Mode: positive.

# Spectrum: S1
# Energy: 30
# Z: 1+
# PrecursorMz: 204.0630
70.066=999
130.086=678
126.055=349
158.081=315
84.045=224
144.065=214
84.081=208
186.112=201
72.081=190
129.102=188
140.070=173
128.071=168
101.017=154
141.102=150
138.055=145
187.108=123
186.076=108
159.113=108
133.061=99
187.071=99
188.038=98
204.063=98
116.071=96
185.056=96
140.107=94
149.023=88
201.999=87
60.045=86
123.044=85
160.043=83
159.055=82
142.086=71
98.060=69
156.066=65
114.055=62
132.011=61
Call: Ion formula C9H11NNaO3+; adduct and structure open. Another ion of the same compound would help confirm this. Confidence 0.93. Eluted at 450 s.
Peak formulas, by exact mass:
m/z 204.063 C9H11NNaO3+ precursor
m/z 156.066 C7H10NO3+ (C2HNa lost)
m/z 149.023 C8H5O3+ (CH6NNa lost)
m/z 144.065 C6H10NO3+ (C3HNa lost)
m/z 140.070 C7H10NO2+ (C2HNaO lost)
m/z 138.055 C7H8NO2+ (C2H3NaO lost)
m/z 128.071 C6H10NO2+ (C3HNaO lost)
m/z 126.055 C6H8NO2+ (C3H3NaO lost)
m/z 123.044 C7H7O2+ (C2H4NNaO lost)
m/z 116.071 C5H10NO2+ (C4HNaO lost)
m/z 114.055 C5H8NO2+ (C4H3NaO lost)
m/z 98.060 C5H8NO+
m/z 84.081 C5H10N+
m/z 84.045 C4H6NO+
m/z 70.066 C4H8N+
m/z 60.045 C2H6NO+

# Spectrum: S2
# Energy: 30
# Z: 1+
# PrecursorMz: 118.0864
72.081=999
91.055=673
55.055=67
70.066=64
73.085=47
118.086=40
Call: Ion formula C5H12NO2+; adduct and structure open. Confidence 1.00. Eluted at 451 s.
Peak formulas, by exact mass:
m/z 118.086 C5H12NO2+ precursor
m/z 72.081 C4H10N+ (CH2O2 lost)
m/z 70.066 C4H8N+ (CH4O2 lost)
m/z 55.055 C4H7+ (CH5NO2 lost)

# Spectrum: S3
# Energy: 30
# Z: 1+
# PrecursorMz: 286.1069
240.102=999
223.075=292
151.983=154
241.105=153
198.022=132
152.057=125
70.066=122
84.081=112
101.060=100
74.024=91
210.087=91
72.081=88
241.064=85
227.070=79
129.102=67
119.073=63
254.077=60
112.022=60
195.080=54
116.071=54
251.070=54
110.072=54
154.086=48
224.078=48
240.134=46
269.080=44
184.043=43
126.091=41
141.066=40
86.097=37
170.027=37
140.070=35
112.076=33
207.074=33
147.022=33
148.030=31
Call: Ion formula C16H16NO4+; adduct and structure open. Confidence 0.96. Eluted at 452 s.
Peak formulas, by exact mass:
m/z 269.080 C16H13O4+ (NH3 lost)
m/z 251.070 C16H11O3+ (H2O + NH3 lost)
m/z 240.102 C15H14NO2+ (CH2O2 lost)
m/z 227.070 C14H11O3+ (C2H5NO lost)
m/z 223.075 C15H11O2+ (CH5NO2 lost)
m/z 195.080 C14H11O+ (C2H5NO3 lost)
m/z 154.086 C8H12NO2+
m/z 116.071 C5H10NO2+
m/z 101.060 C5H9O2+
m/z 84.081 C5H10N+
m/z 74.024 C2H4NO2+
m/z 72.081 C4H10N+
m/z 70.066 C4H8N+

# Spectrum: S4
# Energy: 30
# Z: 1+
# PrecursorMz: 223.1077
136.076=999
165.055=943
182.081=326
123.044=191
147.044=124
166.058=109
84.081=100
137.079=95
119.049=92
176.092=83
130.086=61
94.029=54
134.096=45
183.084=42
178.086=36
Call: Ion formula C11H15N2O3+; adduct and structure open. Likely class: Carboxylic acids and derivatives. Confidence 1.00. Eluted at 454 s.
Peak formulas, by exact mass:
m/z 182.081 C9H12NO3+ (C2H3N lost)
m/z 165.055 C9H9O3+ (C2H6N2 lost)
m/z 147.044 C9H7O2+ (C2H8N2O lost)
m/z 136.076 C8H10NO+ (C3H5NO2 lost)
m/z 134.096 C9H12N+ (C2H3NO3 lost)
m/z 130.086 C6H12NO2+ (C5H3NO lost)
m/z 123.044 C7H7O2+
m/z 119.049 C8H7O+
m/z 94.029 C5H4NO+
m/z 84.081 C5H10N+

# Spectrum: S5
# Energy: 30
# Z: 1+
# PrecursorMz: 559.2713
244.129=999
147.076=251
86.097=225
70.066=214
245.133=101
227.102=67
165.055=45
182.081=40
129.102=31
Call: Ion formula C23H39N6O10+; adduct and structure open. Likely class: Polypeptides. Confidence 0.98. Eluted at 457 s.
Peak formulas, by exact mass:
m/z 244.129 C10H18N3O4+
m/z 227.102 C10H15N2O4+
m/z 182.081 C9H12NO3+
m/z 165.055 C9H9O3+
m/z 147.076 C5H11N2O3+
m/z 86.097 C5H12N+
m/z 70.066 C4H8N+

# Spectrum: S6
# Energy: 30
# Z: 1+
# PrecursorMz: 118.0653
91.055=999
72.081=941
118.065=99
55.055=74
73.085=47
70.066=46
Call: Ion formula C8H8N+; adduct and structure open. Confidence 0.92. Eluted at 457 s.
Peak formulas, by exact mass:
m/z 118.065 C8H8N+ precursor
m/z 91.055 C7H7+ (HCN lost)

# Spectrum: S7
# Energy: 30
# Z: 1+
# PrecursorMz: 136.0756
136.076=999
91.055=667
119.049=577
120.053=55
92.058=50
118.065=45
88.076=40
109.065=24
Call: Ion formula C8H10NO+; adduct and structure open. Possibly formed in the source. Confidence 1.00. Eluted at 458 s.
Peak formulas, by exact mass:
m/z 136.076 C8H10NO+ precursor
m/z 119.049 C8H7O+ (NH3 lost)
m/z 118.065 C8H8N+ (H2O lost)
m/z 91.055 C7H7+ (CH3NO lost)

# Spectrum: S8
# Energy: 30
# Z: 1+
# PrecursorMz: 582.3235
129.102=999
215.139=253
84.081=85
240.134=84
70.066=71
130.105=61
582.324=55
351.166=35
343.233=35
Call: Ion C26H44N7O8+, likely [M+H]+ of C26H43N7O8; structure open. Likely class: Polypeptides. Confidence 0.92. Eluted at 458 s.
Ranked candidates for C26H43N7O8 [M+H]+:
CC(C)C(NC(=O)C1CCCN1C(=O)C(CCCCN)NC(=O)C(CCC(N)=O)NC(=O)C1CCC(=O)N1)C(=O)O (in silico): 0.21
not listed: 0.79
Peak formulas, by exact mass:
m/z 582.324 C26H44N7O8+ precursor
m/z 240.134 C11H18N3O3+
m/z 215.139 C10H19N2O3+
m/z 129.102 C6H13N2O+
m/z 84.081 C5H10N+
m/z 70.066 C4H8N+

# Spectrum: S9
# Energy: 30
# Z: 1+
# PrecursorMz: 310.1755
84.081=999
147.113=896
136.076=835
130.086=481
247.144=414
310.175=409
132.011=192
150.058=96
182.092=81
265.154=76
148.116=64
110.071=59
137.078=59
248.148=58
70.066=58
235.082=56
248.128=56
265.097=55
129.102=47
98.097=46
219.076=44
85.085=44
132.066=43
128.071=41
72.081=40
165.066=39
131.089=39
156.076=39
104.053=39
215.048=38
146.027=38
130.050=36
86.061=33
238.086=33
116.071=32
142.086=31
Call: Ion C15H24N3O4+, likely [M+H]+ of C15H23N3O4; structure open. Likely class: Carboxylic acids and derivatives. Confidence 0.96. Eluted at 460 s.
Ranked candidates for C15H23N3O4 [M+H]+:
tyrosyllysine, NCCCCC(NC(=O)C(N)Cc1ccc(O)cc1)C(=O)O: 0.08
NC(CCCCNC(=O)C(N)Cc1ccc(O)cc1)C(=O)O (in silico): 0.05
not listed: 0.87
Peak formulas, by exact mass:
m/z 310.175 C15H24N3O4+ precursor
m/z 265.154 C14H21N2O3+ (CH3NO lost)
m/z 248.128 C14H18NO3+ (CH6N2O lost)
m/z 247.144 C14H19N2O2+ (CH5NO2 lost)
m/z 182.092 C8H12N3O2+
m/z 147.113 C6H15N2O2+
m/z 136.076 C8H10NO+
m/z 132.066 C5H10NO3+
m/z 130.086 C6H12NO2+
m/z 129.102 C6H13N2O+
m/z 128.071 C6H10NO2+
m/z 110.071 C5H8N3+
m/z 98.097 C6H12N+
m/z 84.081 C5H10N+
m/z 72.081 C4H10N+
m/z 70.066 C4H8N+

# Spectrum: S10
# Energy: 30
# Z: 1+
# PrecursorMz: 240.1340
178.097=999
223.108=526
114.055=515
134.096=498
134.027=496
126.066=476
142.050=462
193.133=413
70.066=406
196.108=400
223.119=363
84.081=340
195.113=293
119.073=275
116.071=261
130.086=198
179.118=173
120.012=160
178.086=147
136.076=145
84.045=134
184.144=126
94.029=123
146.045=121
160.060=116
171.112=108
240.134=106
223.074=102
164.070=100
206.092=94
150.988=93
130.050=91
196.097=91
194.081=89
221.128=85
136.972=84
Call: Tentative composition C11H18N3O3+. Confidence 0.77. Eluted at 460 s.
Peak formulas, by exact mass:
m/z 240.134 C11H18N3O3+ precursor
m/z 223.108 C11H15N2O3+ (NH3 lost)
m/z 206.092 C10H12N3O2+ (CH6O lost)
m/z 196.108 C9H14N3O2+ (C2H4O lost)
m/z 196.097 C10H14NO3+ (CH4N2 lost)
m/z 195.113 C10H15N2O2+ (CH3NO lost)
m/z 194.081 C10H12NO3+ (CH6N2 lost)
m/z 184.144 C9H18N3O+ (C2O2 lost)
m/z 179.118 C10H15N2O+ (CH3NO2 lost)
m/z 178.097 C9H12N3O+ (C2H6O2 lost)
m/z 178.086 C10H12NO2+ (CH6N2O lost)
m/z 171.112 C8H15N2O2+ (C3H3NO lost)
m/z 164.070 C9H10NO2+ (C2H8N2O lost)
m/z 142.050 C6H8NO3+ (C5H10N2 lost)
m/z 136.076 C8H10NO+
m/z 134.096 C9H12N+
m/z 130.086 C6H12NO2+
m/z 130.050 C5H8NO3+
m/z 126.066 C5H8N3O+
m/z 119.073 C8H9N+•
m/z 116.071 C5H10NO2+
m/z 114.055 C5H8NO2+
m/z 94.029 C5H4NO+
m/z 84.081 C5H10N+
m/z 84.045 C4H6NO+
m/z 70.066 C4H8N+

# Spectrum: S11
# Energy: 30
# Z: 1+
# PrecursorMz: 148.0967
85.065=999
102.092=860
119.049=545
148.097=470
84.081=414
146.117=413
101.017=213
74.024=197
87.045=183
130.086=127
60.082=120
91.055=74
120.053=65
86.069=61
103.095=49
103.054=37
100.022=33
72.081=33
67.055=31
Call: Ion formula C6H14NO3+; adduct and structure open. Confidence 1.00. Eluted at 464 s.
Peak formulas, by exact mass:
m/z 148.097 C6H14NO3+ precursor
m/z 130.086 C6H12NO2+ (H2O lost)
m/z 102.092 C5H12NO+ (CH2O2 lost)
m/z 87.045 C4H7O2+ (C2H7NO lost)
m/z 85.065 C5H9O+ (CH5NO2 lost)
m/z 84.081 C5H10N+ (CH2O2 + H2O lost)
m/z 74.024 C2H4NO2+ (C4H10O lost)
m/z 60.082 C3H10N+ (C3H4O3 lost)

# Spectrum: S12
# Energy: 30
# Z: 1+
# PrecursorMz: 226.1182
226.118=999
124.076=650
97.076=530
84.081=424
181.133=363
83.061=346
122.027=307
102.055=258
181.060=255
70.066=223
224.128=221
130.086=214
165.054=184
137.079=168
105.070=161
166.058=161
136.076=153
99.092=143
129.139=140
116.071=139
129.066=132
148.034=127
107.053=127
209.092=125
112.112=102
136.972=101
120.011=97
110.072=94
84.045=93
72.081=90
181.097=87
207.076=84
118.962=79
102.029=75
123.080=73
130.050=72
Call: Tentative composition C10H16N3O3+. Confidence 0.60. Eluted at 464 s.
Peak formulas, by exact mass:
m/z 226.118 C10H16N3O3+ precursor
m/z 209.092 C10H13N2O3+ (NH3 lost)
m/z 181.097 C9H13N2O2+ (CH3NO lost)
m/z 181.060 C8H9N2O3+ (C2H7N lost)
m/z 165.054 C9H9O3+ (CH7N3 lost)
m/z 136.076 C8H10NO+ (C2H6N2O2 lost)
m/z 130.086 C6H12NO2+ (C4H4N2O lost)
m/z 130.050 C5H8NO3+ (C5H8N2 lost)
m/z 129.066 C5H9N2O2+ (C5H7NO lost)
m/z 124.076 C7H10NO+
m/z 123.080 C8H11O+
m/z 116.071 C5H10NO2+
m/z 112.112 C7H14N+
m/z 110.072 C5H8N3+
m/z 105.070 C8H9+
m/z 102.055 C4H8NO2+
m/z 99.092 C5H11N2+
m/z 97.076 C5H9N2+
m/z 84.081 C5H10N+
m/z 84.045 C4H6NO+
m/z 83.061 C4H7N2+
m/z 72.081 C4H10N+
m/z 70.066 C4H8N+

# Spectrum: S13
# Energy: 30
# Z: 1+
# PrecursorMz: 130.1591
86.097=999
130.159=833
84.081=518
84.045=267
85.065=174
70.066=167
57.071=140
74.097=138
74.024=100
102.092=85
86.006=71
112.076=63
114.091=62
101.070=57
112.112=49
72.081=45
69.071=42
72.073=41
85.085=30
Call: Ion formula C8H20N+; adduct and structure open. Likely class: Organonitrogen compounds. Confidence 0.98. Eluted at 465 s.
Peak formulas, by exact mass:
m/z 130.159 C8H20N+ precursor
m/z 86.097 C5H12N+ (C3H8 lost)
m/z 74.097 C4H12N+ (C4H8 lost)
m/z 72.081 C4H10N+ (C4H10 lost)
m/z 69.071 C5H9+ (C3H11N lost)
m/z 57.071 C4H9+ (C4H11N lost)

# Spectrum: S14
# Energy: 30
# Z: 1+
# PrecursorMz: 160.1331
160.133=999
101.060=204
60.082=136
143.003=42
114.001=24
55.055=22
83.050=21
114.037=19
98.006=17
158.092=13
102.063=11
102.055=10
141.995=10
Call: Ion formula C8H18NO2+; adduct and structure open. Confidence 1.00. Eluted at 465 s.
Peak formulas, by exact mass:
m/z 160.133 C8H18NO2+ precursor
m/z 102.055 C4H8NO2+ (C4H10 lost)
m/z 101.060 C5H9O2+ (C3H9N lost)
m/z 83.050 C5H7O+ (C3H11NO lost)
m/z 60.082 C3H10N+
m/z 55.055 C4H7+

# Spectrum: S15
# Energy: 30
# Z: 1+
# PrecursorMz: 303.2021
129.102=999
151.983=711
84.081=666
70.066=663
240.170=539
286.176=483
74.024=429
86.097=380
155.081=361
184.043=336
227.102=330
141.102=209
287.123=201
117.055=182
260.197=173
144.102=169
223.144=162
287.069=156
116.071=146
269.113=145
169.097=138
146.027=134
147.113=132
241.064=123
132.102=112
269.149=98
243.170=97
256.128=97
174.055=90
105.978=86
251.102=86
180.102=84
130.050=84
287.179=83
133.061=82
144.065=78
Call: Ion formula C13H27N4O4+; adduct and structure open. Confidence 0.97. Eluted at 467 s.
Peak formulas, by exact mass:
m/z 286.176 C13H24N3O4+ (NH3 lost)
m/z 260.197 C12H26N3O3+ (HNCO lost)
m/z 243.170 C12H23N2O3+ (CH4N2O lost)
m/z 240.170 C12H22N3O2+ (CH5NO2 lost)
m/z 223.144 C12H19N2O2+ (CH8N2O2 lost)
m/z 180.102 C10H14NO2+
m/z 169.097 C8H13N2O2+
m/z 155.081 C7H11N2O2+
m/z 147.113 C6H15N2O2+
m/z 144.102 C7H14NO2+
m/z 144.065 C6H10NO3+
m/z 141.102 C7H13N2O+
m/z 133.061 C4H9N2O3+
m/z 132.102 C6H14NO2+
m/z 130.050 C5H8NO3+
m/z 129.102 C6H13N2O+
m/z 117.055 C5H9O3+
m/z 116.071 C5H10NO2+
m/z 86.097 C5H12N+
m/z 84.081 C5H10N+
m/z 74.024 C2H4NO2+
m/z 70.066 C4H8N+

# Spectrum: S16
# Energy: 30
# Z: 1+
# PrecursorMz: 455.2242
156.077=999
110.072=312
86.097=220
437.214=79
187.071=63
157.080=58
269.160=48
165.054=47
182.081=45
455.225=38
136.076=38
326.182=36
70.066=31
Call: Ion C19H31N6O7+, likely [M+H]+ of C19H30N6O7; structure open. Confidence 0.98. Eluted at 470 s.
Peak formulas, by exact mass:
m/z 455.225 C19H31N6O7+ precursor
m/z 437.214 C19H29N6O6+ (H2O lost)
m/z 187.071 C7H11N2O4+
m/z 182.081 C9H12NO3+
m/z 165.054 C9H9O3+
m/z 156.077 C6H10N3O2+
m/z 110.072 C5H8N3+
m/z 86.097 C5H12N+

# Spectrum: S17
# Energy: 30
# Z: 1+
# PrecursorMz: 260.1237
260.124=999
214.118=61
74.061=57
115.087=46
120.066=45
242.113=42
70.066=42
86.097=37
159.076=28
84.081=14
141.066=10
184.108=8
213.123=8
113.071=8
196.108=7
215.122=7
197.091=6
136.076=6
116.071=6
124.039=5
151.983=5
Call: Ion formula C10H18N3O5+; adduct and structure open. Likely class: Carboxylic acids and derivatives. Confidence 1.00. Eluted at 472 s.
Peak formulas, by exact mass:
m/z 260.124 C10H18N3O5+ precursor
m/z 242.113 C10H16N3O4+ (H2O lost)
m/z 214.118 C9H16N3O3+ (CH2O2 lost)
m/z 197.091 C9H13N2O3+ (CH5NO2 lost)
m/z 196.108 C9H14N3O2+ (CH2O2 + H2O lost)
m/z 184.108 C8H14N3O2+ (C2H4O3 lost)
m/z 159.076 C6H11N2O3+
m/z 141.066 C6H9N2O2+
m/z 136.076 C8H10NO+
m/z 124.039 C6H6NO2+
m/z 120.066 C4H10NO3+
m/z 116.071 C5H10NO2+
m/z 115.087 C5H11N2O+
m/z 113.071 C5H9N2O+
m/z 86.097 C5H12N+
m/z 84.081 C5H10N+
m/z 74.061 C3H8NO+
m/z 70.066 C4H8N+

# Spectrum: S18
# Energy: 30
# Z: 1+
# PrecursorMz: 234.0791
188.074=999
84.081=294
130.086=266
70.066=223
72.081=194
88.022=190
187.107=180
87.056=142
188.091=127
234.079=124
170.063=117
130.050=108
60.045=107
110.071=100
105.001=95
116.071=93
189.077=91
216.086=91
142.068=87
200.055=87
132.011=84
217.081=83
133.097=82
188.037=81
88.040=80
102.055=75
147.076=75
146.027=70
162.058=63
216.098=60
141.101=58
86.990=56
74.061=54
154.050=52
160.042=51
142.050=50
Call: Ion C9H16NO4S+, likely [M+H]+ of C9H15NO4S; structure open. Likely class: Carboxylic acids and derivatives. Confidence 0.90. Eluted at 475 s.
Peak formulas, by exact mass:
m/z 234.079 C9H16NO4S+ precursor
m/z 188.091 C8H14NO4+ (CH2S lost)
m/z 188.074 C8H14NO2S+ (CH2O2 lost)
m/z 188.037 C7H10NO3S+ (C2H6O lost)
m/z 170.063 C8H12NOS+ (CH2O2 + H2O lost)
m/z 162.058 C6H12NO2S+ (C3H4O2 lost)
m/z 160.042 C6H10NO2S+ (C3H6O2 lost)
m/z 154.050 C7H8NO3+ (C2H8OS lost)
m/z 146.027 C5H8NO2S+ (C4H8O2 lost)
m/z 142.068 C7H12NS+ (C2H4O4 lost)
m/z 142.050 C6H8NO3+ (C3H8OS lost)
m/z 132.011 C4H6NO2S+
m/z 130.086 C6H12NO2+
m/z 130.050 C5H8NO3+
m/z 116.071 C5H10NO2+
m/z 105.001 C3H5O2S+
m/z 102.055 C4H8NO2+
m/z 88.040 C3H6NO2+
m/z 88.022 C3H6NS+
m/z 86.990 C3H3OS+
m/z 84.081 C5H10N+
m/z 74.061 C3H8NO+
m/z 72.081 C4H10N+
m/z 70.066 C4H8N+
m/z 60.045 C2H6NO+

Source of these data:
Organism or sample type: Mus musculus gut microbiota
MS platform: Thermo Q Exactive Orbitrap
Time: 24 h
Method: HILIC positive mode
Treatment: 13C-cellulose
Dose: 4 g/L
Material: culture medium of fecal microbiota
Sample: chromatography: HILIC; SeQuant ZIC-HILIC (150 x 2.1mm, 5um)
Title: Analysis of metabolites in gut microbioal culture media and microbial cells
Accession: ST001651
